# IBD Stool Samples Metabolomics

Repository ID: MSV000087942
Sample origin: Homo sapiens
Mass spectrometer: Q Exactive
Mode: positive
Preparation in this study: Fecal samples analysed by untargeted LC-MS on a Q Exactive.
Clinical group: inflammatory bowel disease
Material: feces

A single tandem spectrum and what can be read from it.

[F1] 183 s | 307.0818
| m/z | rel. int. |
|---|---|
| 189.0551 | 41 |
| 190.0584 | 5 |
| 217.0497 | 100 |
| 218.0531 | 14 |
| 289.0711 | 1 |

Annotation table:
F1 (307.0818): Ion formula probably C15H15O7+. (p = 0.77).
Peak assignments: m/z 217.0497 C12H9O4+ (loss of C3H6O3) | m/z 189.0551 C11H9O3+
